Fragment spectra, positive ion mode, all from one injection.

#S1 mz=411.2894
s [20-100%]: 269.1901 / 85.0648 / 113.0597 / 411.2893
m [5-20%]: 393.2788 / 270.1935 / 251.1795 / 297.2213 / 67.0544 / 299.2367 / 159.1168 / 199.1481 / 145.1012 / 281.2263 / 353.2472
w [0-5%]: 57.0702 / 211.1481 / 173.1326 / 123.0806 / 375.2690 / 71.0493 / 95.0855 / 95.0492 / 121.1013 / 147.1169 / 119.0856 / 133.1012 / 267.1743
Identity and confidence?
Ion formula C27H39O3+; adduct and structure open. Likely class: Steroids and steroid derivatives. Observed at 6.1 min.
Peaks:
- 57.0702 C4H9+
- 67.0544 C5H7+
- 85.0648 C5H9O+
- 113.0597 C6H9O2+
- 145.1012 C11H13+
- 159.1168 C12H15+
- 199.1481 C15H19+
- 211.1481 C16H19+
- 251.1795 C19H23+ loss of C8H16O3
- 269.1901 C19H25O+ loss of C8H14O2
- 281.2263 C21H29+ loss of C6H10O3
- 297.2213 C21H29O+ loss of C6H10O2
- 299.2367 C21H31O+ loss of C6H8O2
- 353.2472 C24H33O2+ loss of C3H6O
- 393.2788 C27H37O2+ loss of H2O
- 411.2893 C27H39O3+ precursor

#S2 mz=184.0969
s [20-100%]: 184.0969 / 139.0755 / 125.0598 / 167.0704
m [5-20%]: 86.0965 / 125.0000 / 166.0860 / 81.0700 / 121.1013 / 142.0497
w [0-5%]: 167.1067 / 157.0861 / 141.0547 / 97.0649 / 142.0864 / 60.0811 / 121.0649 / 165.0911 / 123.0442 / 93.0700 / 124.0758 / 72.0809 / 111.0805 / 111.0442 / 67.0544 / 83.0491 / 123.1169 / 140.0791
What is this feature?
Ion formula C9H14NO3+; adduct and structure open. Observed at 6.1 min.
Peaks:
- 60.0811 C3H10N+ loss of C6H4O3
- 67.0544 C5H7+ loss of C4H7NO3
- 72.0809 C4H10N+ loss of C5H4O3
- 81.0700 C6H9+ loss of C3H5NO3
- 83.0491 C5H7O+ loss of C4H7NO2
- 86.0965 C5H12N+ loss of C4H2O3
- 93.0700 C7H9+ loss of C2H5NO3
- 97.0649 C6H9O+ loss of C3H5NO2
- 111.0442 C6H7O2+ loss of C3H7NO
- 111.0805 C7H11O+ loss of C2H3NO2
- 121.0649 C8H9O+ loss of CH5NO2
- 123.0442 C7H7O2+ loss of C2H7NO
- 124.0758 C7H10NO+ loss of C2H4O2
- 125.0598 C7H9O2+ loss of C2H5NO
- 139.0755 C8H11O2+ loss of CH3NO
- 141.0547 C7H9O3+ loss of C2H5N
- 142.0497 C6H8NO3+ loss of C3H6
- 142.0864 C7H12NO2+ loss of C2H2O
- 157.0861 C8H13O3+ loss of HCN
- 166.0860 C9H12NO2+ loss of H2O
- 167.0704 C9H11O3+ loss of NH3
- 184.0969 C9H14NO3+ precursor

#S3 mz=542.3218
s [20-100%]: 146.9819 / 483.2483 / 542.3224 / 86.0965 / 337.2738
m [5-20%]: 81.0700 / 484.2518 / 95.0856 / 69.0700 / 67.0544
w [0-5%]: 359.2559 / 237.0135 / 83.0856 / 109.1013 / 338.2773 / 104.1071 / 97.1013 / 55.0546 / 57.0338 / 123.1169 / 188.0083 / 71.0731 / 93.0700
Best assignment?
Likely formula C26H50NO7P ([M+Na]+, ion C26H50NNaO7P+). Likely class: Glycerophospholipids. Observed at 6.1 min.
Peaks:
- 67.0544 C5H7+
- 69.0700 C5H9+
- 81.0700 C6H9+
- 83.0856 C6H11+
- 86.0965 C5H12N+
- 95.0856 C7H11+
- 146.9819 C2H5NaO4P+
- 237.0135 C5H11NaO7P+
- 337.2738 C21H37O3+
- 359.2559 C21H36NaO3+ loss of C5H14NO4P
- 483.2483 C23H41NaO7P+ loss of C3H9N
- 542.3224 C26H50NNaO7P+ precursor

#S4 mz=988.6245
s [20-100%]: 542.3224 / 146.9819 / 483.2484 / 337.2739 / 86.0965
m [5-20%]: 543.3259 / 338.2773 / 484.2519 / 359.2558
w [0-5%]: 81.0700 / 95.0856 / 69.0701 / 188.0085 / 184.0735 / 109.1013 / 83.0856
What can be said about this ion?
No confident match or formula. Observed at 6.1 min.

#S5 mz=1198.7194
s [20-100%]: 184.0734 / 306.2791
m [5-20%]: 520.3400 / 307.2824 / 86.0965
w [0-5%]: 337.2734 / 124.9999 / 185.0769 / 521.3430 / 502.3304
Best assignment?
Not annotated. Observed at 6.2 min.

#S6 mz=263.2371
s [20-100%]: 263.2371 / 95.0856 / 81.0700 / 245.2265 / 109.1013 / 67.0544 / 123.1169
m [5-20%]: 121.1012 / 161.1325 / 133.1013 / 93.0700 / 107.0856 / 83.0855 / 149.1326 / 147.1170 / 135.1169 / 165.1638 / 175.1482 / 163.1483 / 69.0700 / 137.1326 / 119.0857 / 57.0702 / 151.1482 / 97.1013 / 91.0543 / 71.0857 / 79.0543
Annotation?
Ion formula C18H31O+; adduct and structure open. Likely class: Fatty Acyls. Observed at 6.2 min.
Peaks:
- 57.0702 C4H9+
- 67.0544 C5H7+ loss of C13H24O
- 69.0700 C5H9+ loss of C13H22O
- 71.0857 C5H11+ loss of C13H20O
- 79.0543 C6H7+ loss of C12H24O
- 81.0700 C6H9+ loss of C12H22O
- 83.0855 C6H11+ loss of C12H20O
- 91.0543 C7H7+ loss of C11H24O
- 93.0700 C7H9+ loss of C11H22O
- 95.0856 C7H11+ loss of C11H20O
- 97.1013 C7H13+ loss of C11H18O
- 107.0856 C8H11+ loss of C10H20O
- 109.1013 C8H13+ loss of C10H18O
- 119.0857 C9H11+ loss of C9H20O
- 123.1169 C9H15+ loss of C9H16O
- 133.1013 C10H13+ loss of C8H18O
- 135.1169 C10H15+ loss of C8H16O
- 137.1326 C10H17+ loss of C8H14O
- 147.1170 C11H15+ loss of C7H16O
- 149.1326 C11H17+ loss of C7H14O
- 151.1482 C11H19+ loss of C7H12O
- 161.1325 C12H17+ loss of C6H14O
- 163.1483 C12H19+ loss of C6H12O
- 165.1638 C12H21+ loss of C6H10O
- 175.1482 C13H19+ loss of C5H12O
- 245.2265 C18H29+ loss of H2O
- 263.2371 C18H31O+ precursor

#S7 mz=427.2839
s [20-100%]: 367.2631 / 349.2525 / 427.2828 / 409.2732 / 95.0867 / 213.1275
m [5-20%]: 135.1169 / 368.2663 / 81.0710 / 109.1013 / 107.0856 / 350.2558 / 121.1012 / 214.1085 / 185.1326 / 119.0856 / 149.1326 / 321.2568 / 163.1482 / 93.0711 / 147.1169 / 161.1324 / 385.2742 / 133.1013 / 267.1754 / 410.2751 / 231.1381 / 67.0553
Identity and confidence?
Ion formula C27H39O4+; adduct and structure open. Observed at 6.2 min.
Peaks:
- 107.0856 C8H11+
- 109.1013 C8H13+
- 119.0856 C9H11+
- 133.1013 C10H13+
- 135.1169 C10H15+
- 147.1169 C11H15+
- 149.1326 C11H17+
- 161.1324 C12H17+
- 163.1482 C12H19+
- 185.1326 C14H17+
- 213.1275 C15H17O+
- 231.1381 C15H19O2+ loss of C12H20O2
- 267.1754 C19H23O+ loss of C8H16O3
- 321.2568 C24H33+ loss of C3H6O4
- 349.2525 C25H33O+ loss of C2H6O3
- 367.2631 C25H35O2+ loss of C2H4O2
- 385.2742 C25H37O3+ loss of C2H2O
- 409.2732 C27H37O3+ loss of H2O
- 427.2828 C27H39O4+ precursor

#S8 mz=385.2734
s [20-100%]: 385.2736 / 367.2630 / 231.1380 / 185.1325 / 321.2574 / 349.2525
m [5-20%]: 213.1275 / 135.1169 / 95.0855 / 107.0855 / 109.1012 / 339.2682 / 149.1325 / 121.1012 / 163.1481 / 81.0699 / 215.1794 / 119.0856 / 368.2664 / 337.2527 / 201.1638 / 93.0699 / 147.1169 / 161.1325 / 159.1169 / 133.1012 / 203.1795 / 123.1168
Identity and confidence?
Ion formula C25H37O3+; adduct and structure open. Observed at 6.2 min.
Peaks:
- 81.0699 C6H9+
- 93.0699 C7H9+
- 95.0855 C7H11+
- 107.0855 C8H11+
- 109.1012 C8H13+
- 119.0856 C9H11+
- 123.1168 C9H15+
- 133.1012 C10H13+
- 135.1169 C10H15+
- 147.1169 C11H15+
- 149.1325 C11H17+
- 159.1169 C12H15+
- 161.1325 C12H17+
- 163.1481 C12H19+
- 185.1325 C14H17+
- 201.1638 C15H21+ loss of C10H16O3
- 203.1795 C15H23+ loss of C10H14O3
- 213.1275 C15H17O+ loss of C10H20O2
- 215.1794 C16H23+ loss of C9H14O3
- 231.1380 C15H19O2+ loss of C10H18O
- 321.2574 C24H33+ loss of CH2O2 + H2O
- 337.2527 C24H33O+ loss of CH4O2
- 339.2682 C24H35O+ loss of CH2O2
- 349.2525 C25H33O+ loss of 2 H2O
- 367.2630 C25H35O2+ loss of H2O
- 385.2736 C25H37O3+ precursor

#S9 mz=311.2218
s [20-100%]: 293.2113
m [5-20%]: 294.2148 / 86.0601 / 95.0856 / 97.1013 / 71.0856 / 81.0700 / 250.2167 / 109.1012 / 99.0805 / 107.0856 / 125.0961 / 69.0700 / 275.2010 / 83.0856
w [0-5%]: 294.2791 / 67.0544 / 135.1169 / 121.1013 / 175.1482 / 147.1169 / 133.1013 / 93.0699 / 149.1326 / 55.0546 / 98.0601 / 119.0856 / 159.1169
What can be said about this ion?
Likely formula C18H30O4 ([M+H]+, ion C18H31O4+). Observed at 6.3 min.
Peaks:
- 67.0544 C5H7+
- 69.0700 C5H9+
- 71.0856 C5H11+
- 81.0700 C6H9+
- 83.0856 C6H11+
- 95.0856 C7H11+
- 97.1013 C7H13+
- 99.0805 C6H11O+
- 107.0856 C8H11+
- 109.1012 C8H13+
- 125.0961 C8H13O+ loss of C10H18O3
- 135.1169 C10H15+ loss of C8H16O4
- 175.1482 C13H19+ loss of C5H12O4
- 275.2010 C18H27O2+ loss of 2 H2O
- 293.2113 C18H29O3+ loss of H2O

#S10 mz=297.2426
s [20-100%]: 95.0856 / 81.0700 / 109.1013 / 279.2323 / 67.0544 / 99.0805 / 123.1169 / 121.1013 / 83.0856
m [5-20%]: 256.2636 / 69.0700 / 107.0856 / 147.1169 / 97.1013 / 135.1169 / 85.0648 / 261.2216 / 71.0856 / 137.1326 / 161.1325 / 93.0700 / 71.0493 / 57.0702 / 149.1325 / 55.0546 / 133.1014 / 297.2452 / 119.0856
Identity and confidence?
Ion formula C18H33O3+; adduct and structure open. Observed at 6.3 min.
Peaks:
- 55.0546 C4H7+
- 57.0702 C4H9+
- 67.0544 C5H7+
- 69.0700 C5H9+
- 71.0493 C4H7O+
- 71.0856 C5H11+
- 81.0700 C6H9+
- 83.0856 C6H11+
- 85.0648 C5H9O+
- 93.0700 C7H9+
- 95.0856 C7H11+
- 97.1013 C7H13+
- 99.0805 C6H11O+ loss of C12H22O2
- 107.0856 C8H11+ loss of C10H22O3
- 109.1013 C8H13+ loss of C10H20O3
- 119.0856 C9H11+ loss of C9H22O3
- 123.1169 C9H15+ loss of C9H18O3
- 133.1014 C10H13+ loss of C8H20O3
- 135.1169 C10H15+ loss of C8H18O3
- 137.1326 C10H17+ loss of C8H16O3
- 147.1169 C11H15+ loss of C7H18O3
- 149.1325 C11H17+ loss of C7H16O3
- 161.1325 C12H17+ loss of C6H16O3
- 261.2216 C18H29O+ loss of 2 H2O
- 279.2323 C18H31O2+ loss of H2O
- 297.2452 C18H33O3+ precursor

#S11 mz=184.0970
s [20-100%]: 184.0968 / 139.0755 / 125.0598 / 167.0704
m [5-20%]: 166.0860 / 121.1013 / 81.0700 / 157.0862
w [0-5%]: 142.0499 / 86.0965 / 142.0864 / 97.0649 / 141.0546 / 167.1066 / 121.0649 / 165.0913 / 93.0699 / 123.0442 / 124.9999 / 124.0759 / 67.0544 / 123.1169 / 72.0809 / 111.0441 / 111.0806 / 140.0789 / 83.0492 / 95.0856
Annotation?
Likely formula C9H13NO3 ([M+H]+, ion C9H14NO3+). Observed at 6.3 min.
Structure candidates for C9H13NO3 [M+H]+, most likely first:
- 0.20 3-Aipta, CC(=O)C1=C(O)C(C(C)C)NC1=O
- 0.80 something else
Peaks:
- 67.0544 C5H7+ loss of C4H7NO3
- 72.0809 C4H10N+ loss of C5H4O3
- 81.0700 C6H9+ loss of C3H5NO3
- 83.0492 C5H7O+ loss of C4H7NO2
- 86.0965 C5H12N+ loss of C4H2O3
- 93.0699 C7H9+ loss of C2H5NO3
- 95.0856 C7H11+ loss of C2H3NO3
- 97.0649 C6H9O+ loss of C3H5NO2
- 111.0441 C6H7O2+ loss of C3H7NO
- 111.0806 C7H11O+ loss of C2H3NO2
- 121.0649 C8H9O+ loss of CH5NO2
- 123.0442 C7H7O2+ loss of C2H7NO
- 124.0759 C7H10NO+ loss of C2H4O2
- 125.0598 C7H9O2+ loss of C2H5NO
- 139.0755 C8H11O2+ loss of CH3NO
- 141.0546 C7H9O3+ loss of C2H5N
- 142.0499 C6H8NO3+ loss of C3H6
- 142.0864 C7H12NO2+ loss of C2H2O
- 157.0862 C8H13O3+ loss of HCN
- 166.0860 C9H12NO2+ loss of H2O
- 167.0704 C9H11O3+ loss of NH3
- 184.0968 C9H14NO3+ precursor

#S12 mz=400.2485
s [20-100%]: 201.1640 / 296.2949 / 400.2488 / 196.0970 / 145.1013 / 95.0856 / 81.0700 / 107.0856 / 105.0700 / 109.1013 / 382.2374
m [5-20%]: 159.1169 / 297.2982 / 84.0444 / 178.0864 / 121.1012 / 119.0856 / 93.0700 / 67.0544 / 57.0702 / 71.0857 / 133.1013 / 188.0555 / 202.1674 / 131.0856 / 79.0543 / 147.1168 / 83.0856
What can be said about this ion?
Likely formula C24H33NO4 ([M+H]+, ion C24H34NO4+). Observed at 6.4 min.
Structure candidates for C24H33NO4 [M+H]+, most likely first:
- 0.26 CC=CC=CC1C=CC2CC(C)CCC2C1(C)C(=O)C1C(=O)NC(C(C)O)C1=O
- 0.16 CC=CC=CC1C=CC2CC(C)CCC2C1(C)C(O)=C1C(=O)C(CO)N(C)C1=O
- 0.58 something else
Peaks:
- 57.0702 C4H9+
- 67.0544 C5H7+
- 71.0857 C5H11+
- 79.0543 C6H7+
- 81.0700 C6H9+
- 83.0856 C6H11+
- 84.0444 C4H6NO+
- 93.0700 C7H9+
- 95.0856 C7H11+
- 105.0700 C8H9+
- 107.0856 C8H11+
- 109.1013 C8H13+
- 119.0856 C9H11+
- 131.0856 C10H11+
- 133.1013 C10H13+
- 145.1013 C11H13+
- 147.1168 C11H15+
- 159.1169 C12H15+
- 178.0864 C10H12NO2+
- 196.0970 C10H14NO3+
- 201.1640 C15H21+ loss of C9H13NO4
- 382.2374 C24H32NO3+ loss of H2O
- 400.2488 C24H34NO4+ precursor

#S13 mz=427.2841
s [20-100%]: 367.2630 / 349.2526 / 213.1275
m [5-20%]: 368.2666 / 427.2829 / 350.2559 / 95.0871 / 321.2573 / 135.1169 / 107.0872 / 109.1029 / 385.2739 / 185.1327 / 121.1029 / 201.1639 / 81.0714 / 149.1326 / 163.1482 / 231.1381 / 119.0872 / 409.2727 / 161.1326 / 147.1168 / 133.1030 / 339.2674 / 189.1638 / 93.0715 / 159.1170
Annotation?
Ion formula C27H39O4+; adduct and structure open. Observed at 6.4 min.
Peaks:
- 135.1169 C10H15+
- 147.1168 C11H15+
- 149.1326 C11H17+
- 159.1170 C12H15+
- 161.1326 C12H17+
- 163.1482 C12H19+
- 185.1327 C14H17+
- 189.1638 C14H21+
- 201.1639 C15H21+
- 213.1275 C15H17O+
- 231.1381 C15H19O2+ loss of C12H20O2
- 321.2573 C24H33+ loss of C3H6O4
- 339.2674 C24H35O+ loss of C3H4O3
- 349.2526 C25H33O+ loss of C2H6O3
- 367.2630 C25H35O2+ loss of C2H4O2
- 385.2739 C25H37O3+ loss of C2H2O
- 409.2727 C27H37O3+ loss of H2O
- 427.2829 C27H39O4+ precursor

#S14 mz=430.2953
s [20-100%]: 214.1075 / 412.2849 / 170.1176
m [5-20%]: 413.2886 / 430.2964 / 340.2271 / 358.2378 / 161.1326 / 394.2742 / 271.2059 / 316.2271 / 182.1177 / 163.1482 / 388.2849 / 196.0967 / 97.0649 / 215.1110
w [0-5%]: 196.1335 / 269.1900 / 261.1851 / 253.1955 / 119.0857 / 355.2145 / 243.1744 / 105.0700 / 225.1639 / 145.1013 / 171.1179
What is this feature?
C26H39NO4, [M+H]+, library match (level 2). SMILES CCC(C)c1c(O)c(C(=O)C2C3C(C)CC(C)CC3C=CC2C2(C)OC2C)c(O)n1C. Observed at 6.4 min.
Peaks:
- 97.0649 C6H9O+
- 105.0700 C8H9+
- 119.0857 C9H11+
- 145.1013 C11H13+
- 161.1326 C12H17+
- 163.1482 C12H19+
- 170.1176 C9H16NO2+
- 171.1179 C13H15+
- 182.1177 C10H16NO2+
- 196.0967 C10H14NO3+
- 196.1335 C11H18NO2+
- 214.1075 C10H16NO4+
- 225.1639 C17H21+
- 243.1744 C17H23O+ loss of C9H17NO3
- 261.1851 C17H25O2+ loss of C9H15NO2
- 316.2271 C20H30NO2+ loss of C6H10O2
- 340.2271 C22H30NO2+ loss of C4H10O2
- 358.2378 C22H32NO3+ loss of C4H8O
- 388.2849 C24H38NO3+ loss of C2H2O
- 394.2742 C26H36NO2+ loss of 2 H2O
- 412.2849 C26H38NO3+ loss of H2O
- 430.2964 C26H40NO4+ precursor

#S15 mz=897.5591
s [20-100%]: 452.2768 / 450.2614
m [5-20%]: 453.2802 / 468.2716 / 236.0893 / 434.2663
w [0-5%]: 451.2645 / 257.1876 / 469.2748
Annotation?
Unknown. Observed at 6.4 min.

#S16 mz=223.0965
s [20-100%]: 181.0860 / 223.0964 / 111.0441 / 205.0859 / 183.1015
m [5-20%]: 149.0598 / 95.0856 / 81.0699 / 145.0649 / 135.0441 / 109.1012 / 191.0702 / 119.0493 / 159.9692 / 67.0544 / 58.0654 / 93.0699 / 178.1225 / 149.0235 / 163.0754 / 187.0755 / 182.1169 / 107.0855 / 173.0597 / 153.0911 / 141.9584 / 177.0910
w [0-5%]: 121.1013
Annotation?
Ion formula C12H15O4+; adduct and structure open. Observed at 6.4 min.
Peaks:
- 67.0544 C5H7+ loss of C7H8O4
- 81.0699 C6H9+ loss of C6H6O4
- 93.0699 C7H9+ loss of C5H6O4
- 95.0856 C7H11+ loss of C5H4O4
- 107.0855 C8H11+ loss of C4H4O4
- 109.1012 C8H13+ loss of C4H2O4
- 111.0441 C6H7O2+ loss of C6H8O2
- 119.0493 C8H7O+ loss of C4H8O3
- 135.0441 C8H7O2+ loss of C4H8O2
- 145.0649 C10H9O+ loss of C2H6O3
- 149.0235 C8H5O3+ loss of C4H10O
- 149.0598 C9H9O2+ loss of C3H6O2
- 153.0911 C9H13O2+ loss of C3H2O2
- 163.0754 C10H11O2+ loss of C2H4O2
- 173.0597 C11H9O2+ loss of CH6O2
- 177.0910 C11H13O2+ loss of CH2O2
- 181.0860 C10H13O3+ loss of C2H2O
- 187.0755 C12H11O2+ loss of 2 H2O
- 191.0702 C11H11O3+ loss of CH4O
- 205.0859 C12H13O3+ loss of H2O
- 223.0964 C12H15O4+ precursor

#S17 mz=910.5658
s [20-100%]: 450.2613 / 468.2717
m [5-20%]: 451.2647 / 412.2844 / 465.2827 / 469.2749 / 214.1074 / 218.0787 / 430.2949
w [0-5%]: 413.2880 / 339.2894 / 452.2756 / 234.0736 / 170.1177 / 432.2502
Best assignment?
Unassigned. Observed at 6.4 min.

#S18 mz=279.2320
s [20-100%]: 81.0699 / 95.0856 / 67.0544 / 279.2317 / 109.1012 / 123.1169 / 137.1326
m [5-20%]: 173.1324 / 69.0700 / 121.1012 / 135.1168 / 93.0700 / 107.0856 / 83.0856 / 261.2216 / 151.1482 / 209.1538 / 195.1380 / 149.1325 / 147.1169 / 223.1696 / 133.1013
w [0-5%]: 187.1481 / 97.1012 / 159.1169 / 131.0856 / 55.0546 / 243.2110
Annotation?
Ion formula C18H31O2+; adduct and structure open. Likely class: Fatty Acyls. Observed at 6.5 min.
Peaks:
- 55.0546 C4H7+
- 67.0544 C5H7+
- 69.0700 C5H9+
- 81.0699 C6H9+ loss of C12H22O2
- 83.0856 C6H11+ loss of C12H20O2
- 93.0700 C7H9+ loss of C11H22O2
- 95.0856 C7H11+ loss of C11H20O2
- 97.1012 C7H13+ loss of C11H18O2
- 107.0856 C8H11+ loss of C10H20O2
- 109.1012 C8H13+ loss of C10H18O2
- 123.1169 C9H15+ loss of C9H16O2
- 131.0856 C10H11+ loss of C8H20O2
- 133.1013 C10H13+ loss of C8H18O2
- 135.1168 C10H15+ loss of C8H16O2
- 137.1326 C10H17+ loss of C8H14O2
- 147.1169 C11H15+ loss of C7H16O2
- 149.1325 C11H17+ loss of C7H14O2
- 151.1482 C11H19+ loss of C7H12O2
- 195.1380 C12H19O2+ loss of C6H12
- 209.1538 C13H21O2+ loss of C5H10
- 223.1696 C14H23O2+ loss of C4H8
- 243.2110 C18H27+ loss of 2 H2O
- 261.2216 C18H29O+ loss of H2O
- 279.2317 C18H31O2+ precursor

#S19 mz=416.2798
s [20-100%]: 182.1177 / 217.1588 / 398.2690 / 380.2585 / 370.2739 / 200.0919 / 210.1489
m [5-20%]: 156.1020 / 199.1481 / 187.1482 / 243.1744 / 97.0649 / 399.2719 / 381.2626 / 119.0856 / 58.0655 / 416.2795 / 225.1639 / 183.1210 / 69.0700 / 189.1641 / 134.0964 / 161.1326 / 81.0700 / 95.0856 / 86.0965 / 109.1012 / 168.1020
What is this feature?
Ion formula C25H38NO4+; adduct and structure open. Observed at 6.5 min.
Peaks:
- 58.0655 C3H8N+
- 69.0700 C5H9+
- 81.0700 C6H9+
- 86.0965 C5H12N+
- 95.0856 C7H11+
- 97.0649 C6H9O+
- 109.1012 C8H13+
- 119.0856 C9H11+
- 134.0964 C9H12N+
- 156.1020 C8H14NO2+
- 161.1326 C12H17+
- 168.1020 C9H14NO2+
- 182.1177 C10H16NO2+
- 187.1482 C14H19+
- 189.1641 C14H21+
- 199.1481 C15H19+
- 200.0919 C9H14NO4+
- 210.1489 C12H20NO2+
- 217.1588 C15H21O+ loss of C10H17NO3
- 225.1639 C17H21+ loss of C8H17NO4
- 243.1744 C17H23O+ loss of C8H15NO3
- 370.2739 C24H36NO2+ loss of CH2O2
- 380.2585 C25H34NO2+ loss of 2 H2O
- 398.2690 C25H36NO3+ loss of H2O
- 416.2795 C25H38NO4+ precursor

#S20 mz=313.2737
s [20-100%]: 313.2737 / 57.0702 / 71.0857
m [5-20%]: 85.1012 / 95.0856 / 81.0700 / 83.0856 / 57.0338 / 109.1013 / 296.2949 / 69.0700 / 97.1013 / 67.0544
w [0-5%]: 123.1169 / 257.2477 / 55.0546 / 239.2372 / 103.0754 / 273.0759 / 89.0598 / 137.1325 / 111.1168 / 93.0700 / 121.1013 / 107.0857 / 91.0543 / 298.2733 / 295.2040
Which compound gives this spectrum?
Ion formula C19H37O3+; adduct and structure open. Likely class: Glycerolipids. Observed at 6.5 min.
Peaks:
- 55.0546 C4H7+
- 57.0338 C3H5O+
- 57.0702 C4H9+
- 67.0544 C5H7+
- 69.0700 C5H9+
- 71.0857 C5H11+
- 81.0700 C6H9+
- 83.0856 C6H11+
- 85.1012 C6H13+
- 95.0856 C7H11+
- 97.1013 C7H13+
- 103.0754 C5H11O2+
- 109.1013 C8H13+
- 111.1168 C8H15+
- 123.1169 C9H15+ loss of C10H22O3
- 137.1325 C10H17+ loss of C9H20O3
- 239.2372 C16H31O+ loss of C3H6O2
- 257.2477 C16H33O2+ loss of C3H4O
- 313.2737 C19H37O3+ precursor

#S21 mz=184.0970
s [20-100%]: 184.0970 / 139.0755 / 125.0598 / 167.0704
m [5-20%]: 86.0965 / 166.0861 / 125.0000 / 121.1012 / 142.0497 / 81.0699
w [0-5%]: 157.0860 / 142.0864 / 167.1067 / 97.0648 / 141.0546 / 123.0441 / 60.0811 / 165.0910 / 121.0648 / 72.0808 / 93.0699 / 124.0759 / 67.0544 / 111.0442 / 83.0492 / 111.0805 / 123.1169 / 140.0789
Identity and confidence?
Ion formula C9H14NO3+; adduct and structure open. Observed at 6.5 min.
Peaks:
- 60.0811 C3H10N+ loss of C6H4O3
- 67.0544 C5H7+ loss of C4H7NO3
- 72.0808 C4H10N+ loss of C5H4O3
- 81.0699 C6H9+ loss of C3H5NO3
- 83.0492 C5H7O+ loss of C4H7NO2
- 86.0965 C5H12N+ loss of C4H2O3
- 93.0699 C7H9+ loss of C2H5NO3
- 97.0648 C6H9O+ loss of C3H5NO2
- 111.0442 C6H7O2+ loss of C3H7NO
- 111.0805 C7H11O+ loss of C2H3NO2
- 121.0648 C8H9O+ loss of CH5NO2
- 123.0441 C7H7O2+ loss of C2H7NO
- 124.0759 C7H10NO+ loss of C2H4O2
- 125.0598 C7H9O2+ loss of C2H5NO
- 139.0755 C8H11O2+ loss of CH3NO
- 141.0546 C7H9O3+ loss of C2H5N
- 142.0497 C6H8NO3+ loss of C3H6
- 142.0864 C7H12NO2+ loss of C2H2O
- 157.0860 C8H13O3+ loss of HCN
- 166.0861 C9H12NO2+ loss of H2O
- 167.0704 C9H11O3+ loss of NH3
- 184.0970 C9H14NO3+ precursor

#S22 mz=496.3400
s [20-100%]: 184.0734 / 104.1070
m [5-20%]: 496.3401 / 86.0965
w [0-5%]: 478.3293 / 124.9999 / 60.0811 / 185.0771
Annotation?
Lipid: LPC 16:0 (C24H50NO7P, [M+H]+). Observed at 6.5 min.
Peaks:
- 86.0965 C5H12N+
- 104.1070 C5H14NO+
- 124.9999 C2H6O4P+
- 184.0734 C5H15NO4P+
- 478.3293 C24H49NO6P+ loss of H2O
- 496.3401 C24H51NO7P+ precursor

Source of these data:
Sample origin: Alternaria
Instrument: Q Exactive
This injection: time: 3 weeks; extract: ethyl acetate; material: fungal culture extract; method: C18 reverse phase, positive ESI, Q Exactive
Title: Chemical and Genetic Fungal Diversity
Repository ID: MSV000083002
